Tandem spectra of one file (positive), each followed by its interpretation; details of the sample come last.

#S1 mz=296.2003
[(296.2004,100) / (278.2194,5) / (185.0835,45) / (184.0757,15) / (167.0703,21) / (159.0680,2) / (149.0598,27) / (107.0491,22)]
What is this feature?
No confident match or formula. Retention 4.8 min.

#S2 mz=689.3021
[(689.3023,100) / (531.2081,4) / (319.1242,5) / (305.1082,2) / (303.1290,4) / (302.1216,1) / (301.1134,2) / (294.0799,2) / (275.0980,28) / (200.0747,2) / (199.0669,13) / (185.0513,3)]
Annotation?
Unknown. Retention 4.8 min.

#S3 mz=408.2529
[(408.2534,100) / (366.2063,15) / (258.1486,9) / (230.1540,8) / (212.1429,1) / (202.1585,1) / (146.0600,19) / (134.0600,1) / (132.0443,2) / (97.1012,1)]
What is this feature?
C26H34NO3+; most likely C26H33NO3 as [M+H]+. No structure assigned. Retention 4.8 min.
Assigned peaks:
- 97.1012 C7H13+
- 132.0443 C8H6NO+
- 134.0600 C8H8NO+
- 146.0600 C9H8NO+
- 202.1585 C14H20N+
- 212.1429 C15H18N+
- 230.1540 C15H20NO+
- 258.1486 C16H20NO2+
- 366.2063 C23H28NO3+ (loss of C3H6)
- 408.2534 C26H34NO3+ precursor

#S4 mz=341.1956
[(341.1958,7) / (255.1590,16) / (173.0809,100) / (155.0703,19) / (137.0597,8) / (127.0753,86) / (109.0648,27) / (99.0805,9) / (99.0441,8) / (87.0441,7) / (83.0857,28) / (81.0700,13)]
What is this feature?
The ion is C18H29O6+. Likely class: Carboxylic acids and derivatives. Retention 4.8 min.
Assigned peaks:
- 81.0700 C6H9+
- 83.0857 C6H11+
- 87.0441 C4H7O2+
- 99.0441 C5H7O2+
- 99.0805 C6H11O+
- 109.0648 C7H9O+
- 127.0753 C7H11O2+
- 137.0597 C8H9O2+
- 155.0703 C8H11O3+
- 173.0809 C8H13O4+
- 255.1590 C14H23O4+ (loss of C4H6O2)
- 341.1958 C18H29O6+ precursor

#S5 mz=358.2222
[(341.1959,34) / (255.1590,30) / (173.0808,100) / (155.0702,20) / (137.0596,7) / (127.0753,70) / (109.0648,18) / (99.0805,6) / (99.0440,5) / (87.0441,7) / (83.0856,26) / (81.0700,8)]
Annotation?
C18H32NO6+; most likely C18H28O6 as [M+NH4]+. No structure assigned. Retention 4.8 min.
Chance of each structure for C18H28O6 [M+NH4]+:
- C=C(C)C(=O)OCCCCCCOC(=O)C1CCC(C(=O)O)CC1: 18%
- C=C(C)C(=O)OCCCCCCOC(=O)C1(C(=O)O)CCCCC1: 7%
- C=C(C)C(=O)OCCCCCCOC(=O)C1(C)CC(C)(C)OC1=O (in silico): 6%
- none of these: 69%
Assigned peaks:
- 81.0700 C6H9+
- 83.0856 C6H11+
- 87.0441 C4H7O2+
- 99.0440 C5H7O2+
- 99.0805 C6H11O+
- 109.0648 C7H9O+
- 127.0753 C7H11O2+
- 137.0596 C8H9O2+
- 155.0702 C8H11O3+
- 173.0808 C8H13O4+
- 255.1590 C14H23O4+
- 341.1959 C18H29O6+ (loss of NH3)

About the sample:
Organism or sample type: Homo sapiens
Mass spectrometer: Q Exactive
Preparation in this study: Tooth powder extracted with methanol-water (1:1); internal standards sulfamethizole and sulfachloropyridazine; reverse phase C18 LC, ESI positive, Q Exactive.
Extract: methanol-water (1:1)
Material: tooth powder
Method: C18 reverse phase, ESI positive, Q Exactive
Clinical group: no disease reported
Data set: phase2 1000 teeth
Accession: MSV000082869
